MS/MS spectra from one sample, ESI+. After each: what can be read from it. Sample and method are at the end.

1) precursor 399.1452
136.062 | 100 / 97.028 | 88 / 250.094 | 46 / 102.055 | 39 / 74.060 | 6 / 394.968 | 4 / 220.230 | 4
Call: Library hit: S-adenosyl-L-methionine; C15H22N6O5S; [M+H]+; C[S+](CCC(N)C(=O)[O-])CC1OC(n2cnc3c(N)ncnc32)C(O)C1O. Compound class: Nucleosides, nucleotides, and analogues / 5-deoxyribonucleosides. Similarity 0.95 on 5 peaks. Observed at 0.7 min.
Peaks: m/z 74.060 C3H8NO+ | m/z 97.028 C5H5O2+ | m/z 102.055 C4H8NO2+ | m/z 136.062 C5H6N5+ protonated adenine | m/z 250.094 C10H12N5O3+

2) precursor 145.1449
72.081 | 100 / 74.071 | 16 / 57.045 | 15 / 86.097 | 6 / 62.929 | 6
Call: C6H17N4+; most likely C6H16N4 as [M+H]+. No structure assigned. Likely class: Organonitrogen compounds. (p = 0.98). Observed at 0.7 min.
Ranked candidates for C6H16N4 [M+H]+: N6-Methylagmatine, CNC(=N)NCCCCN (0.11) | 1-(4-aminobutyl)-1-methylguanidine, CN(CCCCN)C(=N)N (in silico) (0.04) | none of these (0.85)
Peaks: m/z 57.045 C2H5N2+ | m/z 72.081 C4H10N+ | m/z 86.097 C5H12N+

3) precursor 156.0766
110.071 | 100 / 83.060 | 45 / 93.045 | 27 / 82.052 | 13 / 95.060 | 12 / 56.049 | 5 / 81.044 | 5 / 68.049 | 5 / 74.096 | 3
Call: Neutral formula C6H9N3O2 ([M+H]+); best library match histidine, SMILES NC(Cc1cnc[nH]1)C(=O)O. Class: Carboxylic acids and derivatives. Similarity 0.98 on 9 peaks. Observed at 0.7 min.
Peaks: m/z 56.049 C3H6N+ | m/z 68.049 C4H6N+ | m/z 81.044 C4H5N2+ | m/z 83.060 C4H7N2+ | m/z 93.045 C5H5N2+ | m/z 95.060 C5H7N2+ | m/z 110.071 C5H8N3+ histidine immonium

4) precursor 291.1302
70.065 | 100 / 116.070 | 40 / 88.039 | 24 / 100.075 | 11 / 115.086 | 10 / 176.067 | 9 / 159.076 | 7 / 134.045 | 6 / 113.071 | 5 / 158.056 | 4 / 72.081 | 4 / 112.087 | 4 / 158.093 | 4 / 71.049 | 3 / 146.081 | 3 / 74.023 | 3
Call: Level 3: C10H18N4O6 | [M+H]+ | Argininosuccinic acid or isomer | N=C(NCCCC(N)C(=O)O)NC(CC(=O)O)C(=O)O. Belongs to Organic acids and derivatives > Carboxylic acids and derivatives. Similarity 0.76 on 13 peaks. Observed at 0.8 min.
Peaks: m/z 70.065 C4H8N+ | m/z 72.081 C4H10N+ | m/z 88.039 C3H6NO2+ | m/z 112.087 C5H10N3+ | m/z 113.071 C5H9N2O+ | m/z 115.086 C5H11N2O+ | m/z 116.070 C5H10NO2+ | m/z 134.045 C4H8NO4+ | m/z 158.056 C5H8N3O3+ | m/z 159.076 C6H11N2O3+ | m/z 176.067 C5H10N3O4+

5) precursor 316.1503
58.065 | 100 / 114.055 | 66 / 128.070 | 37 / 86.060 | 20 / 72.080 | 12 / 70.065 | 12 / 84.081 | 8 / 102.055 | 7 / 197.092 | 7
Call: Best ion formula, uncertain: C13H22N3O6+. (p = 0.84). Observed at 0.8 min.
Peaks: m/z 58.065 C3H8N+ | m/z 70.065 C4H8N+ | m/z 72.080 C4H10N+ | m/z 84.081 C5H10N+ | m/z 86.060 C4H8NO+ | m/z 102.055 C4H8NO2+ | m/z 114.055 C5H8NO2+ | m/z 128.070 C6H10NO2+ | m/z 197.092 C9H13N2O3+

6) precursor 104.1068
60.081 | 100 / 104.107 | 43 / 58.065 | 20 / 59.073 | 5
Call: Composition C5H14NO+; not identified further. Likely class: Organonitrogen compounds. Possibly formed in the source. (p = 1.00). Observed at 0.8 min.
Peaks: m/z 58.065 C3H8N+ | m/z 60.081 C3H10N+ | m/z 104.107 precursor

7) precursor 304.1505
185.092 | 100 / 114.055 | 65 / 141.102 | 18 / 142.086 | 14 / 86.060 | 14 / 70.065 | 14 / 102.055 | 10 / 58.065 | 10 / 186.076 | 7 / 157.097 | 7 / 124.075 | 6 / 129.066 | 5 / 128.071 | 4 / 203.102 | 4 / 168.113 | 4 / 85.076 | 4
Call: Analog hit: Deoxymugineic acid (DMA) | O=C(O)C(O)CCNC(CCN1CCC1C(=O)O)C(=O)O | [M+H]+ | delta -0.9840 | +HN -O. Likely C12H21N3O6, observed as [M+H]+. Suggests O replaced by NH (such as acid to amide). Treat the relationship as a lead only. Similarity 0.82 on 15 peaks. Observed at 0.8 min.
Peaks: m/z 70.065 C4H8N+ | m/z 85.076 C4H9N2+ | m/z 86.060 C4H8NO+ | m/z 102.055 C4H8NO2+ | m/z 114.055 C5H8NO2+ | m/z 128.071 C6H10NO2+ | m/z 129.066 C5H9N2O2+ | m/z 141.102 C7H13N2O+ | m/z 142.086 C7H12NO2+ | m/z 157.097 C7H13N2O2+ | m/z 168.113 C8H14N3O+ | m/z 185.092 C8H13N2O3+ | m/z 186.076 C8H12NO4+ | m/z 203.102 C8H15N2O4+

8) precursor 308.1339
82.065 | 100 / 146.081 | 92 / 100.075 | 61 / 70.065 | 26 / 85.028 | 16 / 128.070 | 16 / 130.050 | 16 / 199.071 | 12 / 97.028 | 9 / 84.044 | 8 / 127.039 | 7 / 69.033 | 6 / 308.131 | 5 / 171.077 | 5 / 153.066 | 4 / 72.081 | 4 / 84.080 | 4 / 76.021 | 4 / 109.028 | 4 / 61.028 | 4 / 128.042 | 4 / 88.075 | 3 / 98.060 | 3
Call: C12H22NO8+; most likely C12H21NO8 as [M+H]+. No structure assigned. (p = 0.95). Observed at 0.8 min.
Peaks: m/z 69.033 C4H5O+ | m/z 70.065 C4H8N+ | m/z 72.081 C4H10N+ | m/z 82.065 C5H8N+ | m/z 84.044 C4H6NO+ | m/z 84.080 C5H10N+ | m/z 85.028 C4H5O2+ | m/z 97.028 C5H5O2+ | m/z 100.075 C5H10NO+ | m/z 127.039 C6H7O3+ | m/z 128.070 C6H10NO2+ | m/z 130.050 C5H8NO3+ | m/z 146.081 C6H12NO3+ | m/z 308.131 precursor

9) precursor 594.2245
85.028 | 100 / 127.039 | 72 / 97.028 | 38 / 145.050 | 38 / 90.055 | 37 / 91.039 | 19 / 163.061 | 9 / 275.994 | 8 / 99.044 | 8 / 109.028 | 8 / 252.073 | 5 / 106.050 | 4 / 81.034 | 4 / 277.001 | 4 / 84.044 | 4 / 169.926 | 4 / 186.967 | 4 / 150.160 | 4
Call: Composition C21H40NO18+; not identified further. Likely class: Organooxygen compounds. (p = 0.93). Observed at 0.8 min.
Peaks: m/z 81.034 C5H5O+ | m/z 85.028 C4H5O2+ | m/z 91.039 C3H7O3+ | m/z 97.028 C5H5O2+ | m/z 99.044 C5H7O2+ | m/z 109.028 C6H5O2+ | m/z 127.039 C6H7O3+ | m/z 145.050 C6H9O4+ | m/z 163.061 C6H11O5+

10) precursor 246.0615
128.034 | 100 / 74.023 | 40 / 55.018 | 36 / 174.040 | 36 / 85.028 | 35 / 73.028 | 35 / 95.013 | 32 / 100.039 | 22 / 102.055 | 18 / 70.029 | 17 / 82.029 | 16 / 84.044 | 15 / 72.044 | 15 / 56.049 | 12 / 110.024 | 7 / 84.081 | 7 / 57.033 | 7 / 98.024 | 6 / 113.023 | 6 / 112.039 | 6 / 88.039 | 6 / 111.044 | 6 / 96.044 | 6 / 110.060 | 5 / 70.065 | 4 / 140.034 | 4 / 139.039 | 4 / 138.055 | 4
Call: Composition C9H12NO7+; not identified further. Likely class: Carboxylic acids and derivatives. (p = 0.96). Observed at 0.9 min.
Peaks: m/z 55.018 C3H3O+ | m/z 56.049 C3H6N+ | m/z 57.033 C3H5O+ | m/z 70.029 C3H4NO+ | m/z 70.065 C4H8N+ | m/z 72.044 C3H6NO+ | m/z 73.028 C3H5O2+ | m/z 74.023 C2H4NO2+ | m/z 82.029 C4H4NO+ | m/z 84.044 C4H6NO+ | m/z 84.081 C5H10N+ | m/z 85.028 C4H5O2+ | m/z 88.039 C3H6NO2+ | m/z 95.013 C5H3O2+ | m/z 96.044 C5H6NO+ | m/z 98.024 C4H4NO2+ | m/z 100.039 C4H6NO2+ | m/z 102.055 C4H8NO2+ | m/z 110.024 C5H4NO2+ | m/z 110.060 C6H8NO+ | m/z 111.044 C6H7O2+ | m/z 112.039 C5H6NO2+ | m/z 113.023 C5H5O3+ | m/z 128.034 C5H6NO3+ | m/z 174.040 C6H8NO5+

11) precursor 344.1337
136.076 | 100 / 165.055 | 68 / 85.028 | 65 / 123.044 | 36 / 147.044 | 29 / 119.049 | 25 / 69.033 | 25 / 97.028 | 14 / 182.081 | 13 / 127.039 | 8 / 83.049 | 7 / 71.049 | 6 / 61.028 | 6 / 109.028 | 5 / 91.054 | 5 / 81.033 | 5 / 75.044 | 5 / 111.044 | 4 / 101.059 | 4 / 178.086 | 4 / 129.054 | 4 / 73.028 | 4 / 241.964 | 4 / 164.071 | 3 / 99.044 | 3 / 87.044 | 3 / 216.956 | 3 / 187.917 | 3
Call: Composition C15H22NO8+; not identified further. Likely class: Carboxylic acids and derivatives. (p = 1.00). Observed at 0.9 min.
Peaks: m/z 61.028 C2H5O2+ | m/z 69.033 C4H5O+ | m/z 71.049 C4H7O+ | m/z 75.044 C3H7O2+ | m/z 81.033 C5H5O+ | m/z 83.049 C5H7O+ | m/z 85.028 C4H5O2+ | m/z 91.054 C7H7+ | m/z 97.028 C5H5O2+ | m/z 101.059 C5H9O2+ | m/z 109.028 C6H5O2+ | m/z 111.044 C6H7O2+ | m/z 119.049 C8H7O+ | m/z 123.044 C7H7O2+ | m/z 127.039 C6H7O3+ | m/z 136.076 C8H10NO+ | m/z 147.044 C9H7O2+ | m/z 165.055 C9H9O3+ | m/z 178.086 C10H12NO2+ | m/z 182.081 C9H12NO3+

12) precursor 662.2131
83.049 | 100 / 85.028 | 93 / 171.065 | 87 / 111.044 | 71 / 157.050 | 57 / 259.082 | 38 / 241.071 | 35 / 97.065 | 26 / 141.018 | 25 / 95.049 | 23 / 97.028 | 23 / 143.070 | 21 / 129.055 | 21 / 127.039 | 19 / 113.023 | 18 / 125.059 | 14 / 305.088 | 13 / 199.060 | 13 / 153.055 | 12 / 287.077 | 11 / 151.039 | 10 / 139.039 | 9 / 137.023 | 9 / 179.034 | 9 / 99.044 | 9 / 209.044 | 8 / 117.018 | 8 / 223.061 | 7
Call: C24H40NO20+; most likely C24H36O20 as [M+NH4]+. No structure assigned. Likely class: Organooxygen compounds. (p = 0.90). Observed at 0.9 min.
Peaks: m/z 83.049 C5H7O+ | m/z 85.028 C4H5O2+ | m/z 95.049 C6H7O+ | m/z 97.028 C5H5O2+ | m/z 97.065 C6H9O+ | m/z 99.044 C5H7O2+ | m/z 111.044 C6H7O2+ | m/z 113.023 C5H5O3+ | m/z 117.018 C4H5O4+ | m/z 125.059 C7H9O2+ | m/z 127.039 C6H7O3+ | m/z 129.055 C6H9O3+ | m/z 137.023 C7H5O3+ | m/z 139.039 C7H7O3+ | m/z 141.018 C6H5O4+ | m/z 143.070 C7H11O3+ | m/z 151.039 C8H7O3+ | m/z 153.055 C8H9O3+ | m/z 157.050 C7H9O4+ | m/z 171.065 C8H11O4+ | m/z 179.034 C9H7O4+ | m/z 199.060 C9H11O5+ | m/z 209.044 C10H9O5+ | m/z 259.082 C11H15O7+ | m/z 305.088 C15H15NO6+•

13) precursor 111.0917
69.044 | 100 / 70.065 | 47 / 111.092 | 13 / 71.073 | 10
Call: Composition C6H11N2+; not identified further. (p = 0.99). Observed at 0.9 min.
Peaks: m/z 69.044 C3H5N2+ | m/z 70.065 C4H8N+ | m/z 111.092 precursor

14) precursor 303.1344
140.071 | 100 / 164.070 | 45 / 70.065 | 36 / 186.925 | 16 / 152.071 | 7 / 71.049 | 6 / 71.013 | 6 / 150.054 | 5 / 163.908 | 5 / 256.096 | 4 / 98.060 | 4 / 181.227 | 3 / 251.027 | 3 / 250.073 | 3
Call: C16H19N2O4+; most likely C16H18N2O4 as [M+H]+. No structure assigned. (p = 0.94). Observed at 0.9 min.
Ranked candidates for C16H18N2O4 [M+H]+: Cc1ncc(CO)c(C2NCCc3cc(O)c(O)cc32)c1O (0.41) | Cc1cc(O)c(C2NCCc3cc(O)c(O)cc32)c(=O)n1C (in silico) (0.04) | none of these (0.55)
Peaks: m/z 70.065 C4H8N+ | m/z 71.013 C3H3O2+ | m/z 71.049 C4H7O+ | m/z 140.071 C7H10NO2+ | m/z 150.054 C8H8NO2+ | m/z 152.071 C8H10NO2+ | m/z 164.070 C9H10NO2+

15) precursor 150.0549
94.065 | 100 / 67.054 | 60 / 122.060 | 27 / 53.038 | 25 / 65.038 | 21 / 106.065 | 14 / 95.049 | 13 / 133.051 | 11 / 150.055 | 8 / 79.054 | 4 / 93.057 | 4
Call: [M+H-H2O]+, C8H9NO3, Cc1ncc(CO)c(C=O)c1O, Pyridoxal [level 2]. Compound class: Organoheterocyclic compounds > Pyridines and derivatives. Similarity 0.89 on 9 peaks. Observed at 0.9 min.
Peaks: m/z 53.038 C4H5+ | m/z 65.038 C5H5+ | m/z 67.054 C5H7+ | m/z 79.054 C6H7+ | m/z 94.065 C6H8N+ | m/z 95.049 C6H7O+ | m/z 106.065 C7H8N+ | m/z 122.060 C7H8NO+ | m/z 150.055 precursor

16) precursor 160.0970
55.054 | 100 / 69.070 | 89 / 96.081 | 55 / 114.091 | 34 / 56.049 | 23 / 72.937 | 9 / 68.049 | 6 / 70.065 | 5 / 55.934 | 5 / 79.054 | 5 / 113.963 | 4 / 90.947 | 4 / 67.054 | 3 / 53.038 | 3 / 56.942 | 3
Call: C7H14NO3+; most likely C7H13NO3 as [M+H]+. No structure assigned. Likely class: Carboxylic acids and derivatives. (p = 0.93). Observed at 0.9 min.
Ranked candidates for C7H13NO3 [M+H]+: 5-hydroxy-6-methylpiperidine-2-carboxylic acid, CC1NC(C(=O)O)CCC1O (0.06) | 3-hydroxy-6-methylpiperidine-2-carboxylic acid, CC1CCC(O)C(C(=O)O)N1 (0.04) | 7-hydroxyazepane-2-carboxylic acid, O=C(O)C1CCCCC(O)N1 (0.03) | none of these (0.87)
Peaks: m/z 55.054 C4H7+ | m/z 56.049 C3H6N+ | m/z 68.049 C4H6N+ | m/z 69.070 C5H9+ | m/z 70.065 C4H8N+ | m/z 79.054 C6H7+ | m/z 96.081 C6H10N+ | m/z 114.091 C6H12NO+

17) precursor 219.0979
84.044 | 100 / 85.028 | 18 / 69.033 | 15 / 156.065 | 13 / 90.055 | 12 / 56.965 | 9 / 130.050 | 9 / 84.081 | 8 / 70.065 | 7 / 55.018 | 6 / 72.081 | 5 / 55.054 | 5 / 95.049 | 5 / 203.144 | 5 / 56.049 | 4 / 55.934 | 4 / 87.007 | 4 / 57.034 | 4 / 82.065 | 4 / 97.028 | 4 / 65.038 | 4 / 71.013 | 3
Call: C8H15N2O5+; most likely C8H14N2O5 as [M+H]+. No structure assigned. Likely class: Carboxylic acids and derivatives. (p = 0.97). Observed at 0.9 min.
Peaks: m/z 55.018 C3H3O+ | m/z 55.054 C4H7+ | m/z 56.049 C3H6N+ | m/z 69.033 C4H5O+ | m/z 70.065 C4H8N+ | m/z 72.081 C4H10N+ | m/z 84.044 C4H6NO+ | m/z 84.081 C5H10N+ | m/z 85.028 C4H5O2+ | m/z 90.055 C3H8NO2+ | m/z 95.049 C6H7O+ | m/z 130.050 C5H8NO3+ | m/z 156.065 C7H10NO3+

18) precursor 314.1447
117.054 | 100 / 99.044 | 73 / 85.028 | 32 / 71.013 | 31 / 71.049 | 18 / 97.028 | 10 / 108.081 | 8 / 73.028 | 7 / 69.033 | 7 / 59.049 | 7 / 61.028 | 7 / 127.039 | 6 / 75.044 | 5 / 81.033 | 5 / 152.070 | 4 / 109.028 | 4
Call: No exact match. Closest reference: 2-methylidene-4-[(2R,3R,4S,5S,6R)-3,4,5-trihydroxy-6-(hydroxymethyl)oxan-2-yl]oxybutanoic acid, C=C(CCOC1OC(CO)C(O)C(O)C1O)C(=O)O ([M+NH4]+ 296.1340), shifted by +18.0106 (+H2O). That gives C11H24NO9+. The scaffold is a hypothesis. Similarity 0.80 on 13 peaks. Observed at 0.9 min.
Peaks: m/z 59.049 C3H7O+ | m/z 61.028 C2H5O2+ | m/z 69.033 C4H5O+ | m/z 71.049 C4H7O+ | m/z 73.028 C3H5O2+ | m/z 75.044 C3H7O2+ | m/z 81.033 C5H5O+ | m/z 85.028 C4H5O2+ | m/z 97.028 C5H5O2+ | m/z 99.044 C5H7O2+ | m/z 109.028 C6H5O2+ | m/z 117.054 C5H9O3+ | m/z 127.039 C6H7O3+

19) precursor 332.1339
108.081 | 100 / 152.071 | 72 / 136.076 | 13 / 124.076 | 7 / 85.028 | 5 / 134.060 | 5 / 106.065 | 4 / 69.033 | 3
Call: Composition C14H22NO8+; not identified further. Likely class: Pyridines and derivatives. (p = 1.00). Observed at 1.0 min.
Peaks: m/z 85.028 C4H5O2+ | m/z 108.081 C7H10N+ | m/z 124.076 C7H10NO+ | m/z 134.060 C8H8NO+ | m/z 136.076 C8H10NO+ | m/z 152.071 C8H10NO2+

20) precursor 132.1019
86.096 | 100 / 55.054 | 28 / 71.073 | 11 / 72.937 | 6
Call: C6H14NO2+; most likely C6H13NO2 as [M+H]+. No structure assigned. Likely class: Carboxylic acids and derivatives. (p = 1.00). Observed at 1.0 min.
Ranked candidates for C6H13NO2 [M+H]+: N-Methylvaline, CNC(C(=O)O)C(C)C (0.40) | none of these (0.60)
Peaks: m/z 55.054 C4H7+ | m/z 86.096 C5H12N+

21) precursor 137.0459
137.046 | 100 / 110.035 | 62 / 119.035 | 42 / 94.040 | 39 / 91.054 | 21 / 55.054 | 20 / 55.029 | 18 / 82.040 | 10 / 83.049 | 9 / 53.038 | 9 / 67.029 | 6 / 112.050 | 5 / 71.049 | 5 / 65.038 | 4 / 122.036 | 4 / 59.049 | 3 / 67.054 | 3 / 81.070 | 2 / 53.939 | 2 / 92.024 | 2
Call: Level 3: C5H4N4O | [M+H]+ | Hypoxanthine or isomer | c1nc(O)c2nc[nH]c2n1. Compound class: Organoheterocyclic compounds > Imidazopyrimidines. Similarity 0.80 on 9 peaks. Observed at 1.0 min.
Peaks: m/z 55.029 C2H3N2+ | m/z 67.029 C3H3N2+ | m/z 82.040 C3H4N3+ | m/z 92.024 C4H2N3+ | m/z 94.040 C4H4N3+ | m/z 110.035 C4H4N3O+ | m/z 119.035 C5H3N4+ | m/z 137.046 precursor

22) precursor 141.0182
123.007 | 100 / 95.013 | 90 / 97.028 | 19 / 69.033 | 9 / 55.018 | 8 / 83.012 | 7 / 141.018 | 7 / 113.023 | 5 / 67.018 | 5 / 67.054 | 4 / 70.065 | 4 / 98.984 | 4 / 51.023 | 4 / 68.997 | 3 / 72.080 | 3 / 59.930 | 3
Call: Composition C6H5O4+; not identified further. (p = 1.00). Observed at 1.0 min.
Peaks: m/z 55.018 C3H3O+ | m/z 67.018 C4H3O+ | m/z 69.033 C4H5O+ | m/z 83.012 C4H3O2+ | m/z 95.013 C5H3O2+ | m/z 97.028 C5H5O2+ | m/z 113.023 C5H5O3+ | m/z 141.018 precursor

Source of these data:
Source: Piper
MS platform: Orbitrap ID-X
Preparation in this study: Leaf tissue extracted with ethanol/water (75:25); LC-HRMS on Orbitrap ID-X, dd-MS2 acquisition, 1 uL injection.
Extract: ethanol/water 75:25
Method: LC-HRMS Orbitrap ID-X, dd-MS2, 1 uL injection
Material: leaf
Title: Piper Plants LC-HRMS Screening
